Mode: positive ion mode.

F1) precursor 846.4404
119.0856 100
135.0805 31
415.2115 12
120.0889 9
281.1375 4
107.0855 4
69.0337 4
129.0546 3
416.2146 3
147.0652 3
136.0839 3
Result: Unknown. It comes off at 4.9 min.

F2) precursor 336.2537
319.2255 100 C20H31O3+ (loss of NH3)
273.2205 82 C19H29O+ (loss of CH5NO2)
301.2151 62 C20H29O2+ (loss of H2O + NH3)
255.2102 50 C19H27+ (loss of CH7NO3)
109.1012 32 C8H13+
123.1169 30 C9H15+
320.2293 28
274.2235 24
147.1168 19 C11H15+
193.1224 18 C12H17O2+
95.0854 17 C7H11+
133.1012 16 C10H13+
81.0699 16 C6H9+
302.2184 15
107.0854 15 C8H11+
159.1168 13 C12H15+
151.1117 12 C10H15O+
173.1326 12 C13H17+
199.1484 11
273.1905 11
93.0697 11 C7H9+
119.0857 10 C9H11+
Result: Composition C20H34NO3+; not identified further. Likely class: Prenol lipids. Estimated probability 1.00. It comes off at 4.5 min.

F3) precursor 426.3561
85.0284 100 C4H5O2+
149.0961 38 C10H13O+
426.3575 36 precursor
165.0910 24 C10H13O2+
60.0811 13 C3H10N+
81.0699 11 C6H9+
95.0855 11 C7H11+
109.1012 7 C8H13+
69.0701 7 C5H9+
121.1013 5 C9H13+
166.0532 5
83.0856 5 C6H11+
161.1322 5 C12H17+
107.0855 4 C8H11+
86.0317 4
135.1169 4 C10H15+
123.1168 4 C9H15+
166.0953 4
364.2847 4 C22H38NO3+ (loss of C3H10O)
149.1324 4
144.1020 3
93.0698 3
Result: [M+H]+ of CAR 18:1, C25H47NO4 (rule-based lipid annotation). It comes off at 5.3 min.

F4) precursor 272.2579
254.2475 100 C16H32NO+ (loss of H2O)
255.2505 20
95.0855 19 C7H11+
81.0699 16 C6H9+
224.2370 15 C15H30N+ (loss of CH4O2)
255.2145 13
236.2372 12 C16H30N+ (loss of 2 H2O)
69.0701 12 C5H9+
109.1024 11 C8H13+
107.0855 11 C8H11+
149.0960 10
93.0698 9 C7H9+
67.0545 8 C5H7+
147.1189 8
83.0857 8 C6H11+
145.1013 8
56.0499 8 C3H6N+
57.0703 8 C4H9+
55.0547 7 C4H7+
121.1014 7 C9H13+
97.1022 6 C7H13+
123.1184 6
Result: C16H34NO2+; most likely C16H33NO2 as [M+H]+. No structure assigned. Estimated probability 0.82. It comes off at 4.6 min.

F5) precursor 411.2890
411.2892 100 precursor
173.0961 52 C12H13O+
275.1998 29 C18H27O2+
393.2782 24 C27H37O2+ (loss of H2O)
155.0855 23 C12H11+
95.0855 20 C7H11+
81.0700 19 C6H9+
109.1013 18 C8H13+
353.2470 18 C24H33O2+ (loss of C3H6O)
145.1012 16 C11H13+
183.1169 16 C14H15+
97.1011 14 C7H13+
159.1167 14 C12H15+
105.0699 13 C8H9+
131.0856 12 C10H11+
267.1742 12 C19H23O+
209.1328 11 C16H17+
107.0855 11 C8H11+
157.1011 11 C12H13+
97.0648 11 C6H9O+
133.1029 10
394.2828 10
Result: Precursor ion composition C27H39O3+; no structure assigned. It comes off at 5.2 min.

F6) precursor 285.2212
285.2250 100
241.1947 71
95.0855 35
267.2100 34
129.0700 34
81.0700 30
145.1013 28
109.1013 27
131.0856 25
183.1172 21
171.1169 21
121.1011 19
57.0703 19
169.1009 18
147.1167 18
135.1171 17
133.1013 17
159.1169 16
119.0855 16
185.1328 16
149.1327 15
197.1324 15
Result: Not annotated. It comes off at 5.3 min.

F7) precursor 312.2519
312.2522 100 precursor
60.0448 31 C2H6NO+
69.0701 27 C5H9+
270.2421 25 C16H32NO2+ (loss of C2H2O)
95.0854 24 C7H11+
83.0856 22 C6H11+
294.2419 22 C18H32NO2+ (loss of H2O)
81.0699 21 C6H9+
97.1011 20 C7H13+
109.1012 17 C8H13+
67.0545 14 C5H7+
252.2316 14 C16H30NO+ (loss of C2H4O2)
55.0547 12 C4H7+
114.1278 12 C7H16N+
185.0963 11
57.0703 10 C4H9+
107.0855 10 C8H11+
235.2052 10 C16H27O+ (loss of C2H7NO2)
133.1012 10 C10H13+
121.1012 10 C9H13+
71.0858 9 C5H11+
93.0698 9 C7H9+
Result: Composition C18H34NO3+; not identified further. Estimated probability 0.99. It comes off at 5.3 min.

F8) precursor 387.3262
85.0284 100 C4H5O2+
59.0495 95 C3H7O+
351.3049 73 C26H39+ (loss of 2 H2O)
95.0854 72 C7H11+
147.1169 71 C11H15+
325.2516 67 C23H33O+ (loss of C3H10O)
81.0699 65 C6H9+
149.0961 61 C10H13O+
113.0960 60 C7H13O+
107.0855 60 C8H11+
97.1012 52 C7H13+
369.3165 49 C26H41O+ (loss of H2O)
255.2104 48 C19H27+
135.1168 48 C10H15+
109.1012 47 C8H13+
121.1012 45 C9H13+
161.1324 45 C12H17+
145.1013 45 C11H13+
353.2475 42
371.3009 41
371.2621 39
133.1013 37 C10H13+
Result: Ion formula probably C26H43O2+. Another ion of the same compound would help confirm this. Estimated probability 0.78. It comes off at 5.1 min.

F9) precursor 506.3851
132.1020 100 C6H14NO2+
86.0964 80 C5H12N+
184.0734 74
470.3629 68 C30H48NO3+ (loss of 2 H2O)
104.1069 47
339.2679 27
471.3662 26
321.2570 22
215.1793 14 C16H23+
107.0855 12 C8H11+
135.1169 12 C10H15+
95.0854 12 C7H11+
81.0699 11 C6H9+
161.1324 9 C12H17+
121.1011 9 C9H13+
109.1012 9 C8H13+
159.1167 9 C12H15+
147.1169 9 C11H15+
211.1480 8 C16H19+
214.1440 8 C11H20NO3+
340.2715 8
229.1585 8 C16H21O+
Result: [M+H]+ of Ile-HDCA (C30H51NO5); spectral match. C12(C)CCC(O)CC1C(O)CC1C3CCC(C(C)CCC(=O)NC(C(=O)O)C(C)CC)C3(C)CCC12 The isomer Ile-CDCA (CCC(C)C(NC(=O)CCC(C)C1CCC2C3C(O)CC4CC(O)CCC4(C)C3CCC12C)C(=O)O) fits about as well. It comes off at 5.1 min.

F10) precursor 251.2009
125.0962 100 C8H13O+
81.0700 96 C6H9+
95.0855 91 C7H11+
109.1012 65 C8H13+
69.0701 60 C5H9+
67.0545 57 C5H7+
121.1013 57 C9H13+
97.1012 50 C7H13+
93.0699 47 C7H9+
107.0855 45 C8H11+
55.0546 45 C4H7+
55.0183 43 C3H3O+
251.2041 42
83.0856 39 C6H11+
123.1183 36
135.1170 34 C10H15+
57.0702 32 C4H9+
79.0544 30 C6H7+
133.1030 23
217.1951 23
119.0854 21 C9H11+
149.1326 20 C11H17+
Result: Composition C16H27O2+; not identified further. Estimated probability 1.00. It comes off at 5.2 min.

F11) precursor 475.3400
149.0962 100 C10H13O+
179.0704 36 C10H11O3+
95.0854 35 C7H11+
81.0700 34 C6H9+
165.0911 30 C10H13O2+
109.1012 27 C8H13+
69.0702 19 C5H9+
121.1028 19
123.1184 14
439.3205 14 C29H43O3+ (loss of 2 H2O)
107.0867 13 C8H11+
457.3405 13
447.3462 12 C28H47O4+ (loss of CO)
135.1170 12 C10H15+
173.1328 12 C13H17+
93.0699 11 C7H9+
83.0858 11 C6H11+
151.0755 11 C9H11O2+
203.1099 11
195.0685 10
119.0855 10 C9H11+
149.1329 10 C11H17+
Result: C29H47O5+; most likely C29H46O5 as [M+H]+. No structure assigned. Estimated probability 0.76. It comes off at 5.2 min.

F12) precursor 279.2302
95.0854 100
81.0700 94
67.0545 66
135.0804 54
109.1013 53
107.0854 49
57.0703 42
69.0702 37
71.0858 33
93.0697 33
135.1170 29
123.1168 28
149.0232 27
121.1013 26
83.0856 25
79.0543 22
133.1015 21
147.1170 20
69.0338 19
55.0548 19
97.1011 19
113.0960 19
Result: No annotation. It comes off at 5.0 min.

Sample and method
Sample origin: Mus musculus
Instrument: Q Exactive
Study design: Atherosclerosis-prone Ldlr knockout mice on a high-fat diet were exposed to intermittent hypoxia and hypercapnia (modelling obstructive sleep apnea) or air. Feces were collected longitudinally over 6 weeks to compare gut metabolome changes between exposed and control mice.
Sample metadata: medium: high-fat diet; method: RPLC positive mode Q Exactive; treatment: air (control); health: healthy; time: age 16 weeks; material: feces; genotype: Ldlr knockout
Dataset: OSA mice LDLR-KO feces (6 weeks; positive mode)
